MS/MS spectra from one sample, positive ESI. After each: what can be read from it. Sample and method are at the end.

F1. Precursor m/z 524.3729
peaks = [(184.0738, 100, "C5H15NO4P+"), (104.1076, 80, "C5H14NO+"), (524.3712, 50, "C26H55NO7P+ precursor"), (86.0972, 28, "C5H12N+"), (125.0001, 13, "C2H6O4P+"), (59.0614, 8), (60.0816, 7, "C3H10N+"), (506.3609, 7, "C26H53NO6P+ loss of H2O"), (73.0292, 6, "C3H5O2+"), (91.9292, 5), (89.0605, 5), (71.0864, 5, "C5H11+"), (57.0707, 5, "C4H9+"), (185.0779, 4)]
Interpretation: lysophosphatidylcholine; LPC 18:0; C26H54NO7P; [M+H]+. Retention time: 7.1 min.

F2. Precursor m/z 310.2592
peaks = [(103.0760, 100, "C5H11O2+"), (59.0501, 33, "C3H7O+"), (131.1071, 17, "C7H15O2+"), (87.0449, 12, "C4H7O2+"), (91.9290, 11), (237.1123, 10), (209.1179, 10), (57.0708, 8, "C4H9+"), (175.1328, 5), (246.9454, 5), (101.0967, 3), (104.0794, 3), (83.0863, 2), (119.0710, 2)]
Interpretation: Ion C15H36NO5+, likely [M+NH4]+ of C15H32O5; structure open. Likely class: Organooxygen compounds. Retention time: 7.1 min.
Structure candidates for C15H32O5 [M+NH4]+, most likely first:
- CCCCOCCOCCOCOCCOCCCC (in silico), p=19%
- something else, p=81%

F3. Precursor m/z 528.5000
peaks = [(71.0864, 100, "C5H11+"), (57.0708, 82, "C4H9+"), (85.1019, 73, "C6H13+"), (111.0446, 48, "C6H7O2+"), (129.0550, 46, "C6H9O3+"), (311.2582, 43), (101.0603, 41, "C5H9O2+"), (147.0655, 32, "C6H11O4+"), (59.0613, 22), (511.4807, 22), (329.2692, 21, "C19H37O4+"), (88.1126, 19), (99.1174, 13, "C7H15+"), (91.9313, 10)]
Interpretation: Ion C32H66NO4+, likely [M+NH4]+ of C32H62O4; structure open. Likely class: Fatty Acyls. Retention time: 7.2 min.
Structure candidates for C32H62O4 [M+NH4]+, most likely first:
- bis(11-methyldodecyl) hexanedioate, CC(C)CCCCCCCCCCOC(=O)CCCCC(=O)OCCCCCCCCCCC(C)C, p=23%
- ditridecyl hexanedioate, CCCCCCCCCCCCCOC(=O)CCCCC(=O)OCCCCCCCCCCCCC, p=6%
- bis(3-butylnonyl) hexanedioate, CCCCCCC(CCCC)CCOC(=O)CCCCC(=O)OCCC(CCCC)CCCCCC, p=5%
- something else, p=66%

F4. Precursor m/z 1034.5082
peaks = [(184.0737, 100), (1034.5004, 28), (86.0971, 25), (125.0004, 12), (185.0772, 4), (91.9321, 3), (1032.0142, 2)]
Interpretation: Unassigned. Retention time: 7.2 min.

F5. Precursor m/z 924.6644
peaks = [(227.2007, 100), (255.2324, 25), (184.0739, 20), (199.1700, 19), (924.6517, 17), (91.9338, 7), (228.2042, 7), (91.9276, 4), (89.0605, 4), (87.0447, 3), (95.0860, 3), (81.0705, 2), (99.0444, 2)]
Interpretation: Unassigned. Retention time: 7.2 min.

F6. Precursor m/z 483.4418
peaks = [(71.0864, 100, "C5H11+"), (57.0708, 94, "C4H9+"), (85.1019, 86, "C6H13+"), (111.0445, 53, "C6H7O2+"), (101.0604, 51, "C5H9O2+"), (129.0548, 49, "C6H9O3+"), (147.0655, 41, "C6H11O4+"), (59.0613, 40), (297.2422, 26, "C18H33O3+"), (91.9282, 24), (91.9344, 15), (99.1175, 10, "C7H15+"), (88.1126, 10), (89.0607, 9)]
Interpretation: Ion C30H59O4+, likely [M+H]+ of C30H58O4; structure open. Likely class: Fatty Acyls. Retention time: 7.2 min.
Structure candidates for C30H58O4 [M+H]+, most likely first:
- bis(10-methylundecyl) hexanedioate, CC(C)CCCCCCCCCOC(=O)CCCCC(=O)OCCCCCCCCCC(C)C, p=24%
- didodecyl hexanedioate, CCCCCCCCCCCCOC(=O)CCCCC(=O)OCCCCCCCCCCCC, p=9%
- bis(2-ethyldecyl) hexanedioate, CCCCCCCCC(CC)COC(=O)CCCCC(=O)OCC(CC)CCCCCCCC, p=5%
- bis(2-butyloctyl) hexanedioate, CCCCCCC(CCCC)COC(=O)CCCCC(=O)OCC(CCCC)CCCCCC, p=4%
- something else, p=58%

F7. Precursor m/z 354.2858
peaks = [(103.0760, 100, "C5H11O2+"), (59.0501, 21, "C3H7O+"), (87.0448, 11, "C4H7O2+"), (175.1332, 7, "C9H19O3+"), (104.0792, 4), (119.0708, 3), (101.0968, 3), (89.0604, 3), (163.1331, 3), (354.2859, 3, "C17H40NO6+ precursor")]
Interpretation: Ion C17H40NO6+, likely [M+NH4]+ of C17H36O6; structure open. Likely class: Organooxygen compounds. Retention time: 7.3 min.
Structure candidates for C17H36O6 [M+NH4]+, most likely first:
- CCCCOCCOCCOCOCCOCCOCCCC, p=42%
- something else, p=58%

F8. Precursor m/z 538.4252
peaks = [(104.1076, 100, "C5H14NO+"), (538.4254, 43, "C28H61NO6P+ precursor"), (184.0741, 15, "C5H15NO4P+"), (59.0612, 13), (86.0973, 12, "C5H12N+"), (125.0004, 11, "C2H6O4P+"), (89.0604, 9), (91.9309, 9), (73.0292, 7, "C3H5O2+"), (60.0817, 4), (71.0864, 4), (105.1110, 2), (88.1124, 2)]
Interpretation: Composition C28H61NO6P+; not identified further. Retention time: 7.3 min.

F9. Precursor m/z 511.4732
peaks = [(71.0864, 100, "C5H11+"), (57.0708, 85, "C4H9+"), (85.1020, 65, "C6H13+"), (129.0550, 46, "C6H9O3+"), (101.0603, 44, "C5H9O2+"), (111.0447, 38, "C6H7O2+"), (147.0654, 34, "C6H11O4+"), (311.2581, 31, "C19H35O3+"), (99.1176, 10, "C7H15+"), (59.0612, 9), (89.0604, 8), (83.0498, 8, "C5H7O+"), (127.1484, 7, "C9H19+"), (470.3357, 7)]
Interpretation: Composition C32H63O4+; not identified further. Likely class: Fatty Acyls. Retention time: 7.3 min.

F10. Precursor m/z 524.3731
peaks = [(184.0737, 100, "C5H15NO4P+"), (104.1076, 73, "C5H14NO+"), (524.3699, 35, "C26H55NO7P+ precursor"), (86.0972, 24, "C5H12N+"), (484.3780, 10), (125.0004, 10, "C2H6O4P+"), (71.0864, 8, "C5H11+"), (73.0291, 8, "C3H5O2+"), (60.0816, 8, "C3H10N+"), (506.3603, 7, "C26H53NO6P+ loss of H2O"), (91.9295, 7), (89.0604, 6), (85.1019, 6, "C6H13+"), (59.0612, 5)]
Interpretation: Fragments are those of a lysophosphatidylcholine. Mass fits LPC 18:0, C26H54NO7P, as [M+H]+. Retention time: 7.3 min.

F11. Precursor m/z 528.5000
peaks = [(71.0864, 100, "C5H11+"), (85.1019, 75, "C6H13+"), (57.0708, 73, "C4H9+"), (129.0551, 59, "C6H9O3+"), (311.2580, 48), (111.0446, 41, "C6H7O2+"), (101.0605, 39, "C5H9O2+"), (147.0654, 38, "C6H11O4+"), (511.4749, 34, "C32H63O4+ loss of NH3"), (59.0613, 28), (91.9308, 26), (329.2689, 24, "C19H37O4+"), (88.1127, 16), (99.1173, 6, "C7H15+")]
Interpretation: Ion C32H66NO4+, likely [M+NH4]+ of C32H62O4; structure open. Likely class: Fatty Acyls. Retention time: 7.3 min.
Structure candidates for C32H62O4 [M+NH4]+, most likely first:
- bis(11-methyldodecyl) hexanedioate, CC(C)CCCCCCCCCCOC(=O)CCCCC(=O)OCCCCCCCCCCC(C)C, p=23%
- ditridecyl hexanedioate, CCCCCCCCCCCCCOC(=O)CCCCC(=O)OCCCCCCCCCCCCC, p=6%
- bis(3-butylnonyl) hexanedioate, CCCCCCC(CCCC)CCOC(=O)CCCCC(=O)OCCC(CCCC)CCCCCC, p=5%
- something else, p=66%

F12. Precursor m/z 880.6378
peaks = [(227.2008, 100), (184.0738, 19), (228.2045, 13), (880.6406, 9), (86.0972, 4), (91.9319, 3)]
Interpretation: Unassigned. Retention time: 7.3 min.

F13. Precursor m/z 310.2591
peaks = [(103.0760, 100, "C5H11O2+"), (59.0500, 36, "C3H7O+"), (131.1072, 15, "C7H15O2+"), (209.1182, 13), (57.0707, 8, "C4H9+"), (237.1120, 7), (87.0447, 7, "C4H7O2+"), (175.1337, 6), (91.9318, 6), (101.0967, 6, "C6H13O+"), (246.9442, 3), (69.0708, 3), (83.0862, 3), (119.0705, 3)]
Interpretation: Ion C15H36NO5+, likely [M+NH4]+ of C15H32O5; structure open. Likely class: Organooxygen compounds. Retention time: 7.3 min.
Structure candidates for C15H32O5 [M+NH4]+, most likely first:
- CCCCOCCOCCOCOCCOCCCC (in silico), p=19%
- something else, p=81%

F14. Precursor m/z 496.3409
peaks = [(184.0737, 100, "C5H15NO4P+"), (104.1076, 76, "C5H14NO+"), (71.0864, 51, "C5H11+"), (57.0709, 46, "C4H9+"), (496.3398, 40, "C24H51NO7P+ precursor"), (85.1020, 32, "C6H13+"), (101.0603, 26, "C5H9O2+"), (129.0550, 26, "C6H9O3+"), (111.0445, 23, "C6H7O2+"), (86.0973, 22, "C5H12N+"), (147.0654, 17, "C6H11O4+"), (125.0002, 13, "C2H6O4P+"), (89.0604, 12), (297.2428, 12, "C18H33O3+")]
Interpretation: Fragments are those of a lysophosphatidylcholine. Mass fits LPC 16:0, C24H50NO7P, as [M+H]+. Retention time: 7.4 min.

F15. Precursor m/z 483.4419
peaks = [(71.0864, 100, "C5H11+"), (57.0708, 91, "C4H9+"), (129.0550, 59, "C6H9O3+"), (85.1019, 58, "C6H13+"), (101.0604, 48, "C5H9O2+"), (147.0652, 39, "C6H11O4+"), (59.0613, 39), (111.0447, 33, "C6H7O2+"), (297.2439, 30, "C18H33O3+"), (91.9332, 30), (99.1174, 19, "C7H15+"), (91.9268, 11), (113.1329, 11, "C8H17+"), (88.1127, 9)]
Interpretation: Ion C30H59O4+, likely [M+H]+ of C30H58O4; structure open. Retention time: 7.4 min.
Structure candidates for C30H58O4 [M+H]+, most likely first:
- bis(10-methylundecyl) hexanedioate, CC(C)CCCCCCCCCOC(=O)CCCCC(=O)OCCCCCCCCCC(C)C, p=24%
- didodecyl hexanedioate, CCCCCCCCCCCCOC(=O)CCCCC(=O)OCCCCCCCCCCCC, p=9%
- bis(2-ethyldecyl) hexanedioate, CCCCCCCCC(CC)COC(=O)CCCCC(=O)OCC(CC)CCCCCCCC, p=5%
- bis(2-butyloctyl) hexanedioate, CCCCCCC(CCCC)COC(=O)CCCCC(=O)OCC(CCCC)CCCCCC, p=4%
- something else, p=58%

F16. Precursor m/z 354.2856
peaks = [(103.0760, 100, "C5H11O2+"), (59.0501, 21, "C3H7O+"), (87.0448, 12, "C4H7O2+"), (175.1333, 6, "C9H19O3+"), (104.0793, 4), (119.0707, 4), (101.0968, 4), (163.1331, 3), (89.0604, 2), (354.2860, 2, "C17H40NO6+ precursor")]
Interpretation: Ion C17H40NO6+, likely [M+NH4]+ of C17H36O6; structure open. Retention time: 7.4 min.
Structure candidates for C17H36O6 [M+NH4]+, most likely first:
- CCCCOCCOCCOCOCCOCCOCCCC, p=42%
- something else, p=58%

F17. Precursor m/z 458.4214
peaks = [(458.4212, 100, "C27H56NO4+ precursor"), (325.3105, 45, "C21H41O2+"), (174.1492, 38, "C9H20NO2+"), (71.0864, 18, "C5H11+"), (57.0708, 15, "C4H9+"), (98.0972, 15, "C6H12N+"), (156.1384, 15, "C9H18NO+"), (85.1020, 12, "C6H13+"), (81.0706, 8, "C6H9+"), (95.0862, 8, "C7H11+"), (326.3129, 7), (116.1072, 5, "C6H14NO+"), (50.9362, 4), (69.0706, 4, "C5H9+")]
Interpretation: Composition C27H56NO4+; not identified further. Retention time: 7.4 min.

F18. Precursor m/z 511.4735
peaks = [(71.0864, 100, "C5H11+"), (57.0708, 83, "C4H9+"), (85.1019, 68, "C6H13+"), (129.0552, 42, "C6H9O3+"), (101.0603, 39, "C5H9O2+"), (111.0447, 38, "C6H7O2+"), (147.0654, 35, "C6H11O4+"), (311.2594, 23, "C19H35O3+"), (99.1176, 9, "C7H15+"), (59.0613, 8), (89.0603, 8), (469.3274, 7), (329.2693, 7, "C19H37O4+"), (113.1330, 7, "C8H17+")]
Interpretation: Composition C32H63O4+; not identified further. Likely class: Fatty Acyls. Retention time: 7.4 min.

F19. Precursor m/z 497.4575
peaks = [(71.0864, 100, "C5H11+"), (57.0708, 83, "C4H9+"), (85.1020, 71, "C6H13+"), (129.0551, 48, "C6H9O3+"), (101.0605, 47, "C5H9O2+"), (111.0447, 45, "C6H7O2+"), (147.0655, 33, "C6H11O4+"), (184.0740, 29), (104.1077, 22), (297.2435, 19, "C18H33O3+"), (311.2599, 14, "C19H35O3+"), (99.1173, 11, "C7H15+"), (59.0613, 10), (86.0972, 9)]
Interpretation: Composition C31H61O4+; not identified further. Likely class: Fatty Acyls. Retention time: 7.4 min.

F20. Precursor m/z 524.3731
peaks = [(184.0737, 100, "C5H15NO4P+"), (104.1076, 71, "C5H14NO+"), (524.3707, 46, "C26H55NO7P+ precursor"), (86.0973, 27, "C5H12N+"), (125.0004, 10, "C2H6O4P+"), (91.9306, 9), (59.0613, 9), (506.3610, 8, "C26H53NO6P+ loss of H2O"), (71.0863, 7, "C5H11+"), (73.0292, 7, "C3H5O2+"), (89.0603, 7), (60.0816, 7, "C3H10N+"), (57.0707, 3), (85.1023, 3)]
Interpretation: LPC 18:0, C26H54NO7P, [M+H]+; lysophosphatidylcholine by its class-specific fragments. The spectrum gives chain length, not branching or attachment site. Retention time: 7.4 min.

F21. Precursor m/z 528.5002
peaks = [(71.0864, 100, "C5H11+"), (57.0708, 86, "C4H9+"), (85.1020, 79, "C6H13+"), (129.0551, 52, "C6H9O3+"), (311.2584, 49), (111.0446, 45, "C6H7O2+"), (101.0603, 40, "C5H9O2+"), (147.0658, 36, "C6H11O4+"), (59.0613, 30), (511.4724, 26, "C32H63O4+ loss of NH3"), (329.2689, 23, "C19H37O4+"), (88.1128, 17), (91.9328, 10), (113.1330, 7, "C8H17+")]
Interpretation: Ion C32H66NO4+, likely [M+NH4]+ of C32H62O4; structure open. Likely class: Fatty Acyls. Retention time: 7.5 min.
Structure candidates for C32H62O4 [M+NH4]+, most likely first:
- bis(11-methyldodecyl) hexanedioate, CC(C)CCCCCCCCCCOC(=O)CCCCC(=O)OCCCCCCCCCCC(C)C, p=23%
- ditridecyl hexanedioate, CCCCCCCCCCCCCOC(=O)CCCCC(=O)OCCCCCCCCCCCCC, p=6%
- bis(3-butylnonyl) hexanedioate, CCCCCCC(CCCC)CCOC(=O)CCCCC(=O)OCCC(CCCC)CCCCCC, p=5%
- something else, p=66%

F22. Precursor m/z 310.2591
peaks = [(103.0760, 100, "C5H11O2+"), (59.0500, 34, "C3H7O+"), (131.1069, 14, "C7H15O2+"), (91.9327, 12), (57.0708, 11, "C4H9+"), (87.0447, 10, "C4H7O2+"), (209.1177, 8), (237.1114, 7), (246.9434, 6), (175.1335, 6), (101.0967, 6, "C6H13O+"), (119.0710, 3), (75.0448, 2), (55.0551, 2)]
Interpretation: Ion C15H36NO5+, likely [M+NH4]+ of C15H32O5; structure open. Likely class: Organooxygen compounds. Retention time: 7.5 min.
Structure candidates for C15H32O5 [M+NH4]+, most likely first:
- CCCCOCCOCCOCOCCOCCCC (in silico), p=19%
- something else, p=81%

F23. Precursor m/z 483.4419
peaks = [(71.0864, 100, "C5H11+"), (57.0708, 94, "C4H9+"), (85.1020, 74, "C6H13+"), (101.0603, 60, "C5H9O2+"), (129.0552, 44, "C6H9O3+"), (59.0613, 42), (147.0655, 38, "C6H11O4+"), (111.0446, 37, "C6H7O2+"), (297.2424, 27, "C18H33O3+"), (91.9337, 12), (89.0604, 10), (91.9282, 10), (99.1173, 9, "C7H15+"), (83.0498, 8, "C5H7O+")]
Interpretation: Ion C30H59O4+, likely [M+H]+ of C30H58O4; structure open. Likely class: Fatty Acyls. Retention time: 7.5 min.
Structure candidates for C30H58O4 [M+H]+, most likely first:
- bis(10-methylundecyl) hexanedioate, CC(C)CCCCCCCCCOC(=O)CCCCC(=O)OCCCCCCCCCC(C)C, p=24%
- didodecyl hexanedioate, CCCCCCCCCCCCOC(=O)CCCCC(=O)OCCCCCCCCCCCC, p=9%
- bis(2-ethyldecyl) hexanedioate, CCCCCCCCC(CC)COC(=O)CCCCC(=O)OCC(CC)CCCCCCCC, p=5%
- bis(2-butyloctyl) hexanedioate, CCCCCCC(CCCC)COC(=O)CCCCC(=O)OCC(CCCC)CCCCCC, p=4%
- something else, p=58%

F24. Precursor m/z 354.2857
peaks = [(103.0759, 100, "C5H11O2+"), (59.0500, 21, "C3H7O+"), (87.0447, 10, "C4H7O2+"), (175.1330, 7, "C9H19O3+"), (104.0792, 4), (119.0707, 4), (101.0968, 3), (163.1329, 3), (354.2850, 3, "C17H40NO6+ precursor"), (89.0603, 3)]
Interpretation: Ion C17H40NO6+, likely [M+NH4]+ of C17H36O6; structure open. Retention time: 7.6 min.
Structure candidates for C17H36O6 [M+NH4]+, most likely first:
- CCCCOCCOCCOCOCCOCCOCCCC, p=42%
- something else, p=58%

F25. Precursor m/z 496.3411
peaks = [(184.0737, 100, "C5H15NO4P+"), (104.1077, 79, "C5H14NO+"), (71.0864, 64, "C5H11+"), (57.0708, 51, "C4H9+"), (85.1020, 48, "C6H13+"), (496.3385, 42, "C24H51NO7P+ precursor"), (129.0553, 29, "C6H9O3+"), (101.0605, 28, "C5H9O2+"), (147.0653, 23, "C6H11O4+"), (86.0972, 23, "C5H12N+"), (111.0448, 21, "C6H7O2+"), (59.0613, 13), (311.2588, 12, "C19H35O3+"), (73.0292, 12, "C3H5O2+")]
Interpretation: [M+H]+ of LPC 16:0, C24H50NO7P (rule-based lipid annotation). Retention time: 7.6 min.

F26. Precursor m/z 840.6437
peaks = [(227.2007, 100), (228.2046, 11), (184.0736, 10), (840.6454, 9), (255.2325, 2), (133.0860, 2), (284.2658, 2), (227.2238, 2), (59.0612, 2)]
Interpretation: No confident match or formula. Retention time: 7.6 min.

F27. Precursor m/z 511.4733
peaks = [(71.0864, 100, "C5H11+"), (57.0708, 81, "C4H9+"), (85.1020, 62, "C6H13+"), (129.0550, 43, "C6H9O3+"), (101.0604, 37, "C5H9O2+"), (111.0445, 33, "C6H7O2+"), (147.0655, 32, "C6H11O4+"), (311.2583, 24, "C19H35O3+"), (59.0613, 14), (99.1175, 10, "C7H15+"), (113.1329, 10, "C8H17+"), (329.2689, 9, "C19H37O4+"), (89.0603, 7), (470.3350, 6)]
Interpretation: Composition C32H63O4+; not identified further. Likely class: Fatty Acyls. Retention time: 7.6 min.

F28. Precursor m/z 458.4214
peaks = [(458.4213, 100, "C27H56NO4+ precursor"), (325.3107, 49, "C21H41O2+"), (174.1492, 32, "C9H20NO2+"), (57.0708, 21, "C4H9+"), (71.0863, 19, "C5H11+"), (98.0971, 15, "C6H12N+"), (59.0613, 15), (85.1020, 13, "C6H13+"), (116.1077, 12, "C6H14NO+"), (347.1773, 11), (156.1389, 10, "C9H18NO+"), (129.0551, 9, "C6H9O3+"), (326.3151, 8), (95.0861, 8, "C7H11+")]
Interpretation: Composition C27H56NO4+; not identified further. Likely class: Fatty Acyls. Retention time: 7.6 min.

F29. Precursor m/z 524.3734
peaks = [(184.0738, 100, "C5H15NO4P+"), (104.1077, 66, "C5H14NO+"), (524.3691, 43, "C26H55NO7P+ precursor"), (86.0973, 24, "C5H12N+"), (125.0003, 12, "C2H6O4P+"), (59.0613, 10), (60.0817, 9, "C3H10N+"), (71.0864, 7, "C5H11+"), (133.0867, 6), (73.0291, 6, "C3H5O2+"), (85.1019, 6, "C6H13+"), (91.9293, 4), (57.0708, 3), (89.0603, 3)]
Interpretation: Fragments are those of a lysophosphatidylcholine. Mass fits LPC 18:0, C26H54NO7P, as [M+H]+. Retention time: 7.6 min.

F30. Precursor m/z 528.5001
peaks = [(71.0864, 100, "C5H11+"), (57.0708, 72, "C4H9+"), (85.1020, 55, "C6H13+"), (311.2584, 45), (129.0549, 44, "C6H9O3+"), (111.0447, 43, "C6H7O2+"), (101.0603, 36, "C5H9O2+"), (147.0658, 26, "C6H11O4+"), (59.0613, 22), (511.4732, 19, "C32H63O4+ loss of NH3"), (329.2702, 18, "C19H37O4+"), (88.1128, 12), (99.1176, 11, "C7H15+"), (113.1332, 8, "C8H17+")]
Interpretation: Ion C32H66NO4+, likely [M+NH4]+ of C32H62O4; structure open. Likely class: Fatty Acyls. Retention time: 7.6 min.
Structure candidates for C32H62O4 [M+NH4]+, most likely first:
- bis(11-methyldodecyl) hexanedioate, CC(C)CCCCCCCCCCOC(=O)CCCCC(=O)OCCCCCCCCCCC(C)C, p=23%
- ditridecyl hexanedioate, CCCCCCCCCCCCCOC(=O)CCCCC(=O)OCCCCCCCCCCCCC, p=6%
- bis(3-butylnonyl) hexanedioate, CCCCCCC(CCCC)CCOC(=O)CCCCC(=O)OCCC(CCCC)CCCCCC, p=5%
- something else, p=66%

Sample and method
Source: Homo sapiens
Acquired on: Q-Exactive
Preparation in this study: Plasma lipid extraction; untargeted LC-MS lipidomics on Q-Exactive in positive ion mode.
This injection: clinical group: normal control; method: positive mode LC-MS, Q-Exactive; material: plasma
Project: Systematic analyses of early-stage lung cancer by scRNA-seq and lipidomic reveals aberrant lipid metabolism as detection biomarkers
